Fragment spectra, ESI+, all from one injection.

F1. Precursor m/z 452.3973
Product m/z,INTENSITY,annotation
97.102,0.06,C7H13+
111.118,0.05,C8H15+
133.087,1.00,
151.097,0.08,C6H15O4+
177.113,0.18,
195.124,0.07,C8H19O5+
239.150,0.30,C10H23O6+
280.301,0.08,
435.370,0.08,C24H51O6+ (loss of NH3)
Assignment: C24H54NO6+; most likely C24H50O6 as [M+NH4]+. No structure assigned. Likely class: Organooxygen compounds. tR 557 s.
Structure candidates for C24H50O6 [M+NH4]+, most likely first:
54% CCCCCCCCCCCCCCOCCOCCOCCOCCOCCO
46% not listed

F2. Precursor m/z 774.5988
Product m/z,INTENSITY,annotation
117.092,0.11,C6H13O2+
131.071,0.06,C6H11O3+
133.087,1.00,C6H13O3+
177.113,0.23,C8H17O4+
184.074,0.09,
Assignment: C39H84NO13+; most likely C39H80O13 as [M+NH4]+. No structure assigned. Likely class: Organooxygen compounds. tR 544 s.
Structure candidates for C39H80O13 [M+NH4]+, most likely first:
48% CCCCCCCCCCCCCCCOCCOCCOCCOCCOCCOCCOCCOCCOCCOCCOCCOCCO
52% not listed

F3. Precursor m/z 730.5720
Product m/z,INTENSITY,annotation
97.102,0.06,C7H13+
111.118,0.05,C8H15+
117.092,0.12,C6H13O2+
131.071,0.04,C6H11O3+
133.087,1.00,C6H13O3+
177.113,0.24,C8H17O4+
299.297,0.05,C19H39O2+
Assignment: C37H80NO12+; most likely C37H76O12 as [M+NH4]+. No structure assigned. Likely class: Organooxygen compounds. tR 550 s.
Structure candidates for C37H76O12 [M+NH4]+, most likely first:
51% CCCCCCCCCCCCCCCOCCOCCOCCOCCOCCOCCOCCOCCOCCOCCOCCO
49% not listed

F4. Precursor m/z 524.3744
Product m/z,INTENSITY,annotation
104.108,0.58,C5H14NO+
184.075,1.00,C5H15NO4P+
506.364,0.10,C26H53NO6P+ (loss of H2O)
524.374,0.29,C26H55NO7P+ precursor
Assignment: Level 3: LPC 18:0 | C26H54NO7P | [M+H]+. tR 556 s.

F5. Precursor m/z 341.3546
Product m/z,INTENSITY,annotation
296.297,1.00,C19H38NO+ (loss of C2H7N)
341.355,0.93,C21H45N2O+ precursor
Assignment: The ion is C21H45N2O+. Likely class: Fatty Acyls. tR 554 s.
Structure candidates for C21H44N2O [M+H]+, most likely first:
48% N-[3-(dimethylamino)propyl]hexadecanamide, CCCCCCCCCCCCCCCC(=O)NCCCN(C)C
16% N-[2-(dimethylamino)ethyl]heptadecanamide, CCCCCCCCCCCCCCCCC(=O)NCCN(C)C
6% N-[2-(dimethylamino)ethyl]-N-methylhexadecanamide, CCCCCCCCCCCCCCCC(=O)N(C)CCN(C)C
30% not listed

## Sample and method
Species: Homo sapiens
Acquired on: LTQ Orbitrap Velos
Study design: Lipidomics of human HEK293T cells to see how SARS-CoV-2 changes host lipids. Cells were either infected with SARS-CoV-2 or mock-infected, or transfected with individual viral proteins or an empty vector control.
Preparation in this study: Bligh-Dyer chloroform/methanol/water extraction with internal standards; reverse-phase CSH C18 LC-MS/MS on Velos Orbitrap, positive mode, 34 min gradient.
Material: cells
Strain: HEK293T
Time: 48 h
Treatment: viral protein NSP7 plasmid
Dataset: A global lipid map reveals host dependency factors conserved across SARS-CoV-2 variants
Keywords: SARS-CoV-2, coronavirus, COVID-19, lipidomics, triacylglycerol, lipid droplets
